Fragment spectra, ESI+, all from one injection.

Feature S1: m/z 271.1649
strong (>30%): 116.071 [C5H10NO2+ (loss of C8H13NO2)] 132.102 [C6H14NO2+ (loss of C7H9NO2)]
medium (5-30%): 128.107 [C7H14NO+ (loss of C6H9NO3)] 86.097 [C5H12N+ (loss of C8H11NO4)] 70.066 [C4H8N+]
weak (<5%): 117.074
Assignment: C13H23N2O4+; most likely C13H22N2O4 as [M+H]+. No structure assigned. Class: Carboxylic acids and derivatives. It comes off at 2.3 min.
Chance of each structure for C13H22N2O4 [M+H]+: CC(=O)NC(CC(C)C)C(=O)N1CCCC1C(=O)O, p=0.10 | CCC(C)C(NC(C)=O)C(=O)N1CCCC1C(=O)O (in silico), p=0.07 | not listed, p=0.83

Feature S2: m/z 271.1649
strong (>30%): 116.071 [C5H10NO2+ (loss of C8H13NO2)]
medium (5-30%): 128.107 [C7H14NO+ (loss of C6H9NO3)] 86.097 [C5H12N+ (loss of C8H11NO4)] 70.066 [C4H8N+] 132.102 [C6H14NO2+ (loss of C7H9NO2)]
weak (<5%): 117.074
Assignment: C13H23N2O4+; most likely C13H22N2O4 as [M+H]+. No structure assigned. Class: Carboxylic acids and derivatives. It comes off at 2.2 min.
Chance of each structure for C13H22N2O4 [M+H]+: CC(=O)NC(CC(C)C)C(=O)N1CCCC1C(=O)O, p=0.10 | CCC(C)C(NC(C)=O)C(=O)N1CCCC1C(=O)O (in silico), p=0.07 | not listed, p=0.83

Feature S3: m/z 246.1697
strong (>30%): 86.097 [C5H12N+ (loss of C7H12O4)] 120.081 [C8H10N+ (loss of C4H14O4)] 70.066 [C4H8N+ (loss of C8H16O4)]
medium (5-30%): 132.102 [C6H14NO2+ (loss of C6H10O2)] 98.060 [C5H8NO+ (loss of C7H16O3)] 217.134 72.081 [C4H10N+ (loss of C8H14O4)] 146.117 [C7H16NO2+ (loss of C5H8O2)] 121.084 172.133 [C9H18NO2+ (loss of C3H6O2)] 133.101 [C10H13+ (loss of C2H11NO4)] 187.086 87.100 154.074 246.169 [C12H24NO4+ precursor] 99.045 [C5H7O2+ (loss of C7H17NO2)] 73.065 [C4H9O+ (loss of C8H15NO3)] 209.117
weak (<5%): 101.060 [C5H9O2+ (loss of C7H15NO2)] 193.122 [C12H17O2+ (loss of 2 H2O + NH3)] 211.132 [C12H19O3+ (loss of H2O + NH3)]
Assignment: The ion is C12H24NO4+. Class: Carboxylic acids and derivatives. It comes off at 2.2 min.

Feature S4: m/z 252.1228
strong (>30%): 136.076 [C8H10NO+ tyrosine immonium] 178.086 [C10H12NO2+ (loss of C3H6O2)]
medium (5-30%): 210.112 [C11H16NO3+ (loss of C2H2O)] 193.086 [C11H13O3+ (loss of C2H5NO)] 137.079 179.089
Assignment: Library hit: CCOC(=O)C(Cc1ccc(O)cc1)NC(C)=O; C13H17NO4; [M+H]+. Compound class: Organic acids and derivatives > Carboxylic acids and derivatives. It comes off at 2.4 min.

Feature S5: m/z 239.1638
strong (>30%): 81.070 [C6H9+ (loss of C8H14O3)] 123.080 [C8H11O+ (loss of C6H12O2)] 95.086 [C7H11+ (loss of C7H12O3)]
medium (5-30%): 93.070 [C7H9+ (loss of C7H14O3)] 101.060 [C5H9O2+ (loss of C9H14O)] 79.055 [C6H7+ (loss of C8H16O3)] 83.050 [C5H7O+ (loss of C9H16O2)] 83.086 [C6H11+ (loss of C8H12O3)] 133.101 [C10H13+ (loss of C4H10O3)] 121.065 [C8H9O+ (loss of C6H14O2)] 97.065 [C6H9O+ (loss of C8H14O2)] 221.153 [C14H21O2+ (loss of H2O)] 139.075 [C8H11O2+ (loss of C6H12O)] 125.060 [C7H9O2+ (loss of C7H14O)] 107.049 [C7H7O+ (loss of C7H16O2)] 105.070 [C8H9+ (loss of C6H14O3)] 55.055 [C4H7+ (loss of C10H16O3)] 119.086 [C9H11+ (loss of C5H12O3)] 239.163 [C14H23O3+ precursor] 159.117 [C12H15+ (loss of C2H8O3)] 67.055 [C5H7+ (loss of C9H16O3)] 111.080 [C7H11O+ (loss of C7H12O2)] 107.086 [C8H11+ (loss of C6H12O3)] 91.055 [C7H7+ (loss of C7H16O3)] 131.086 [C10H11+ (loss of C4H12O3)] 85.065 [C5H9O+ (loss of C9H14O2)] 95.049 [C6H7O+ (loss of C8H16O2)] 109.065 [C7H9O+ (loss of C7H14O2)]
Assignment: The ion is C14H23O3+. It comes off at 2.1 min.

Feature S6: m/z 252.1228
strong (>30%): 136.076 [C8H10NO+ tyrosine immonium] 178.086 [C10H12NO2+ (loss of C3H6O2)]
medium (5-30%): 193.086 [C11H13O3+ (loss of C2H5NO)] 210.112 [C11H16NO3+ (loss of C2H2O)] 137.079 179.090
Assignment: C13H17NO4, [M+H]+, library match (level 2). SMILES c1(O)ccc(CC(NC(C)=O)C(=O)OCC)cc1. Compound class: Organic acids and derivatives / Carboxylic acids and derivatives. It comes off at 2.3 min.

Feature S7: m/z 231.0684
strong (>30%): 231.068 [C10H15O4S+ precursor] 214.065 [C10H14O3S+•] 216.045 [C9H12O4S+•]
medium (5-30%): 168.078 [C9H12O3+•] 215.069
weak (<5%): 217.048 199.042 [C9H11O3S+ (loss of CH4O)]
Assignment: C10H15O4S+; most likely C10H14O4S as [M+H]+. No structure assigned. It comes off at 2.2 min.
Chance of each structure for C10H14O4S [M+H]+: 1,2,3-trimethoxy-5-methylsulfinylbenzene, COc1cc(S(C)=O)cc(OC)c1OC, p=0.14 | COc1cc(OC)c([S+](C)[O-])cc1OC (in silico), p=0.09 | COc1cc([S+](C)[O-])c(C)c(O)c1OC (in silico), p=0.03 | not listed, p=0.74

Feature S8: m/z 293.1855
strong (>30%): 104.107 [C5H14NO+ (loss of C11H11NO2)] 162.091 [C10H12NO+ (loss of C6H13NO2)] 120.081 [C8H10N+ (loss of C8H15NO3)]
medium (5-30%): 87.081 [C5H11O+] 69.071 [C5H9+] 163.094
weak (<5%): 105.111 190.086 [C11H12NO2+ (loss of C5H13NO)]
Assignment: C16H25N2O3+; most likely C16H24N2O3 as [M+H]+. No structure assigned. Class: Carboxylic acids and derivatives. It comes off at 2.4 min.
Chance of each structure for C16H24N2O3 [M+H]+: CC(=O)NC(Cc1ccccc1)C(=O)NCCCCCO (in silico), p=0.16 | not listed, p=0.84

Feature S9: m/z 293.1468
strong (>30%): 293.147 [C13H22N2NaO4+ precursor] 196.094 [C8H15NNaO3+ (loss of C5H7NO)]
medium (5-30%): 138.052 [C5H9NNaO2+ (loss of C8H13NO2)] 197.098
Assignment: C13H22N2NaO4+; most likely C13H22N2O4 as [M+Na]+. No structure assigned. Class: Carboxylic acids and derivatives. It comes off at 2.3 min.
Chance of each structure for C13H22N2O4 [M+Na]+: CCC(C)C(NC(C)=O)C(=O)N1CCCC1C(=O)O (in silico), p=0.06 | CC(=O)NC(CC(C)C)C(=O)N1CCCC1C(=O)O, p=0.04 | not listed, p=0.90

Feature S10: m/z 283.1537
strong (>30%): 201.127 [C14H17O+ (loss of CH6O4)] 219.138 [C14H19O2+ (loss of CH2O2 + H2O)]
medium (5-30%): 202.131 183.117 [C14H15+ (loss of CH8O5)] 173.132 [C13H17+ (loss of C2H6O5)] 171.117 [C13H15+ (loss of C2H8O5)] 178.086 155.085 [C12H11+ (loss of C3H12O5)] 220.141 229.122 [C15H17O2+ (loss of 3 H2O)] 247.133 [C15H19O3+ (loss of 2 H2O)] 131.086 [C10H11+ (loss of C5H12O5)] 165.055 [C9H9O3+ (loss of C6H14O2)]
weak (<5%): 141.070 [C11H9+ (loss of C4H14O5)]
Assignment: C15H23O5+; most likely C15H22O5 as [M+H]+. No structure assigned. It comes off at 2.3 min.
Chance of each structure for C15H22O5 [M+H]+: CC(C)(O)C1=CCC23COC(C2)C(O)(C(=O)O)CCC13, p=0.15 | not listed, p=0.85

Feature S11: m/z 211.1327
strong (>30%): 99.044 [C5H7O2+ (loss of C7H12O)] 113.060 [C6H9O2+ (loss of C6H10O)] 85.065 [C5H9O+ (loss of C7H10O2)] 133.101 [C10H13+ (loss of C2H6O3)] 101.060 [C5H9O2+ (loss of C7H10O)] 175.112 [C12H15O+ (loss of 2 H2O)] 193.122 [C12H17O2+ (loss of H2O)]
medium (5-30%): 147.117 [C11H15+ (loss of CH2O2 + H2O)] 157.101 [C12H13+ (loss of 3 H2O)] 105.070 [C8H9+ (loss of C4H10O3)] 129.055 [C6H9O3+ (loss of C6H10)] 151.112 [C10H15O+ (loss of C2H4O2)] 55.055 [C4H7+ (loss of C8H12O3)] 83.050 [C5H7O+ (loss of C7H12O2)] 125.060 [C7H9O2+ (loss of C5H10O)] 125.096 [C8H13O+ (loss of C4H6O2)] 95.086 [C7H11+ (loss of C5H8O3)] 165.127 [C11H17O+ (loss of CH2O2)] 119.086 [C9H11+ (loss of C3H8O3)] 81.071 [C6H9+ (loss of C6H10O3)] 211.129 79.055 [C6H7+ (loss of C6H12O3)] 93.070 [C7H9+ (loss of C5H10O3)] 71.050 [C4H7O+ (loss of C8H12O2)] 134.104 114.063 107.086 [C8H11+ (loss of C4H8O3)] 149.096 [C10H13O+ (loss of C2H6O2)]
Assignment: The ion is C12H19O3+. It comes off at 2.2 min.

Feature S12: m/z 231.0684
strong (>30%): 231.068 [C10H15O4S+ precursor] 214.065 [C10H14O3S+•] 216.045 [C9H12O4S+•]
medium (5-30%): 168.078 [C9H12O3+•] 215.069 203.059 125.096 [C8H13O+ (loss of C2H2O3S)] 221.069
weak (<5%): 217.049 153.054 [C8H9O3+ (loss of C2H6OS)]
Assignment: C10H15O4S+; most likely C10H14O4S as [M+H]+. No structure assigned. It comes off at 2.2 min.
Chance of each structure for C10H14O4S [M+H]+: 1,2,3-trimethoxy-5-methylsulfinylbenzene, COc1cc(S(C)=O)cc(OC)c1OC, p=0.14 | COc1cc(OC)c([S+](C)[O-])cc1OC (in silico), p=0.09 | COc1cc([S+](C)[O-])c(C)c(O)c1OC (in silico), p=0.03 | not listed, p=0.74

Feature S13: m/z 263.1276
strong (>30%): 201.127 [C14H17O+ (loss of CH2O3)] 217.122 [C14H17O2+ (loss of CH2O2)] 219.138 [C14H19O2+ (loss of CO2)] 183.117 [C14H15+ (loss of CH4O4)] 173.132 [C13H17+ (loss of C2H2O4)] 171.117 [C13H15+ (loss of C2H4O4)]
medium (5-30%): 131.085 [C10H11+ (loss of C5H8O4)] 209.117 [C12H17O3+ (loss of C3H2O)] 145.101 [C11H13+ (loss of C4H6O4)] 155.085 [C12H11+ (loss of C3H8O4)] 143.085 [C11H11+ (loss of C4H8O4)] 189.127 [C13H17O+ (loss of C2H2O3)] 229.122 117.070 [C9H9+ (loss of C6H10O4)] 141.070 [C11H9+ (loss of C4H10O4)] 129.070 [C10H9+ (loss of C5H10O4)] 157.101 [C12H13+ (loss of C3H6O4)] 134.081 263.127 [C15H19O4+ precursor] 107.086 [C8H11+ (loss of C7H8O4)] 199.112 [C14H15O+ (loss of CH2O2 + H2O)] 247.132 119.086 [C9H11+ (loss of C6H8O4)] 227.106 [C15H15O2+ (loss of 2 H2O)] 215.106 [C14H15O2+ (loss of CH4O2)] 133.101 [C10H13+ (loss of C5H6O4)] 159.117 [C12H15+ (loss of C3H4O4)] 173.096 [C12H13O+ (loss of C3H6O3)]
Assignment: The ion is C15H19O4+. It comes off at 2.2 min.

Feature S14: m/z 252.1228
strong (>30%): 136.076 [C8H10NO+ tyrosine immonium] 178.086 [C10H12NO2+ (loss of C3H6O2)]
medium (5-30%): 210.112 [C11H16NO3+ (loss of C2H2O)] 193.086 [C11H13O3+ (loss of C2H5NO)] 137.079 179.089
Assignment: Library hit: CCOC(=O)C(Cc1ccc(O)cc1)NC(C)=O; C13H17NO4; [M+H]+. A positional isomer or stereoisomer could give the same spectrum. (Organic acids and derivatives > Carboxylic acids and derivatives). It comes off at 2.3 min.

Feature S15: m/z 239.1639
strong (>30%): 121.065 [C8H9O+ (loss of C6H14O2)] 81.070 [C6H9+ (loss of C8H14O3)] 123.081 [C8H11O+ (loss of C6H12O2)] 101.060 [C5H9O2+ (loss of C9H14O)] 95.086 [C7H11+ (loss of C7H12O3)] 97.065 [C6H9O+ (loss of C8H14O2)]
medium (5-30%): 83.086 [C6H11+ (loss of C8H12O3)] 79.055 [C6H7+ (loss of C8H16O3)] 93.070 [C7H9+ (loss of C7H14O3)] 221.153 [C14H21O2+ (loss of H2O)] 55.055 [C4H7+ (loss of C10H16O3)] 83.050 [C5H7O+ (loss of C9H16O2)] 239.163 [C14H23O3+ precursor] 119.086 [C9H11+ (loss of C5H12O3)] 133.101 [C10H13+ (loss of C4H10O3)] 107.049 [C7H7O+ (loss of C7H16O2)] 105.070 [C8H9+ (loss of C6H14O3)] 107.086 [C8H11+ (loss of C6H12O3)] 141.091 [C8H13O2+ (loss of C6H10O)] 111.081 [C7H11O+ (loss of C7H12O2)] 125.060 [C7H9O2+ (loss of C7H14O)] 85.065 [C5H9O+ (loss of C9H14O2)] 91.055 [C7H7+ (loss of C7H16O3)] 67.055 [C5H7+ (loss of C9H16O3)] 159.117 [C12H15+ (loss of C2H8O3)] 139.075 [C8H11O2+ (loss of C6H12O)] 109.065 [C7H9O+ (loss of C7H14O2)] 117.070 [C9H9+ (loss of C5H14O3)]
Assignment: The ion is C14H23O3+. It comes off at 2.2 min.

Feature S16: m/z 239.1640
strong (>30%): 101.060 [C5H9O2+ (loss of C9H14O)]
medium (5-30%): 81.070 [C6H9+ (loss of C8H14O3)] 83.050 [C5H7O+ (loss of C9H16O2)] 123.081 [C8H11O+ (loss of C6H12O2)] 95.086 [C7H11+ (loss of C7H12O3)] 121.065 [C8H9O+ (loss of C6H14O2)] 83.086 [C6H11+ (loss of C8H12O3)] 97.065 [C6H9O+ (loss of C8H14O2)] 221.153 [C14H21O2+ (loss of H2O)] 55.055 [C4H7+ (loss of C10H16O3)] 93.070 [C7H9+ (loss of C7H14O3)] 57.034 [C3H5O+ (loss of C11H18O2)] 239.164 [C14H23O3+ precursor]
weak (<5%): 102.063 79.055 [C6H7+ (loss of C8H16O3)] 119.086 [C9H11+ (loss of C5H12O3)] 105.070 [C8H9+ (loss of C6H14O3)] 133.101 [C10H13+ (loss of C4H10O3)] 203.143 [C14H19O+ (loss of 2 H2O)] 59.050 [C3H7O+ (loss of C11H16O2)] 107.086 [C8H11+ (loss of C6H12O3)]
Assignment: The ion is C14H23O3+. It comes off at 2.3 min.

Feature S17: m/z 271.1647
strong (>30%): 116.071 [C5H10NO2+ (loss of C8H13NO2)] 165.088 [C5H13N2O4+ (loss of C8H10)]
medium (5-30%): 128.107 [C7H14NO+ (loss of C6H9NO3)] 195.099 70.066 [C4H8N+] 166.092 86.097 [C5H12N+ (loss of C8H11NO4)] 117.074
Assignment: C13H23N2O4+; most likely C13H22N2O4 as [M+H]+. No structure assigned. It comes off at 2.1 min.
Chance of each structure for C13H22N2O4 [M+H]+: CC(=O)NC(CC(C)C)C(=O)N1CCCC1C(=O)O, p=0.10 | CCC(C)C(NC(C)=O)C(=O)N1CCCC1C(=O)O (in silico), p=0.07 | not listed, p=0.83

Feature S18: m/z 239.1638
strong (>30%): 81.070 [C6H9+ (loss of C8H14O3)] 123.081 [C8H11O+ (loss of C6H12O2)] 121.065 [C8H9O+ (loss of C6H14O2)] 95.086 [C7H11+ (loss of C7H12O3)]
medium (5-30%): 93.070 [C7H9+ (loss of C7H14O3)] 79.055 [C6H7+ (loss of C8H16O3)] 83.086 [C6H11+ (loss of C8H12O3)] 221.153 [C14H21O2+ (loss of H2O)] 107.049 [C7H7O+ (loss of C7H16O2)] 97.065 [C6H9O+ (loss of C8H14O2)] 55.055 [C4H7+ (loss of C10H16O3)] 133.101 [C10H13+ (loss of C4H10O3)] 83.050 [C5H7O+ (loss of C9H16O2)] 125.060 [C7H9O2+ (loss of C7H14O)] 239.164 [C14H23O3+ precursor] 139.075 [C8H11O2+ (loss of C6H12O)] 101.060 [C5H9O2+ (loss of C9H14O)] 111.081 [C7H11O+ (loss of C7H12O2)] 105.070 [C8H9+ (loss of C6H14O3)] 119.086 [C9H11+ (loss of C5H12O3)] 91.055 [C7H7+ (loss of C7H16O3)] 85.065 [C5H9O+ (loss of C9H14O2)] 107.086 [C8H11+ (loss of C6H12O3)] 159.117 [C12H15+ (loss of C2H8O3)] 109.065 [C7H9O+ (loss of C7H14O2)] 95.050 [C6H7O+ (loss of C8H16O2)] 67.055 [C5H7+ (loss of C9H16O3)] 131.085 [C10H11+ (loss of C4H12O3)]
Assignment: The ion is C14H23O3+. It comes off at 2.2 min.

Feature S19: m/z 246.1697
strong (>30%): 86.097 [C5H12N+ (loss of C7H12O4)]
medium (5-30%): 132.102 [C6H14NO2+ (loss of C6H10O2)] 72.081 [C4H10N+ (loss of C8H14O4)] 146.117 [C7H16NO2+ (loss of C5H8O2)] 73.065 [C4H9O+ (loss of C8H15NO3)]
weak (<5%): 87.100 246.169 [C12H24NO4+ precursor]
Assignment: The ion is C12H24NO4+. Class: Carboxylic acids and derivatives. It comes off at 2.2 min.

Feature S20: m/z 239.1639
strong (>30%): 101.060 [C5H9O2+ (loss of C9H14O)] 83.086 [C6H11+ (loss of C8H12O3)] 81.070 [C6H9+ (loss of C8H14O3)]
medium (5-30%): 121.065 [C8H9O+ (loss of C6H14O2)] 95.086 [C7H11+ (loss of C7H12O3)] 55.055 [C4H7+ (loss of C10H16O3)] 133.101 [C10H13+ (loss of C4H10O3)] 83.050 [C5H7O+ (loss of C9H16O2)] 221.153 [C14H21O2+ (loss of H2O)] 123.080 [C8H11O+ (loss of C6H12O2)] 239.163 [C14H23O3+ precursor] 93.070 [C7H9+ (loss of C7H14O3)] 107.086 [C8H11+ (loss of C6H12O3)] 97.065 [C6H9O+ (loss of C8H14O2)] 119.086 [C9H11+ (loss of C5H12O3)] 175.148 [C13H19+ (loss of CH2O2 + H2O)] 111.081 [C7H11O+ (loss of C7H12O2)] 109.065 [C7H9O+ (loss of C7H14O2)] 79.055 [C6H7+ (loss of C8H16O3)] 57.034 [C3H5O+ (loss of C11H18O2)] 99.081 [C6H11O+ (loss of C8H12O2)] 125.096 [C8H13O+ (loss of C6H10O2)] 105.070 [C8H9+ (loss of C6H14O3)] 203.143 [C14H19O+ (loss of 2 H2O)] 90.055 71.050 [C4H7O+ (loss of C10H16O2)] 131.086 [C10H11+ (loss of C4H12O3)] 91.055 [C7H7+ (loss of C7H16O3)]
Assignment: The ion is C14H23O3+. It comes off at 2.3 min.

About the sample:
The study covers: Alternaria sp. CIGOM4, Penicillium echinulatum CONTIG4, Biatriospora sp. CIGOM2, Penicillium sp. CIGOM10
Acquired on: Q Exactive Plus
Material: fungal solid rice culture extract
Extract: methanol-chloroform 1:1, defatted with hexane
Title: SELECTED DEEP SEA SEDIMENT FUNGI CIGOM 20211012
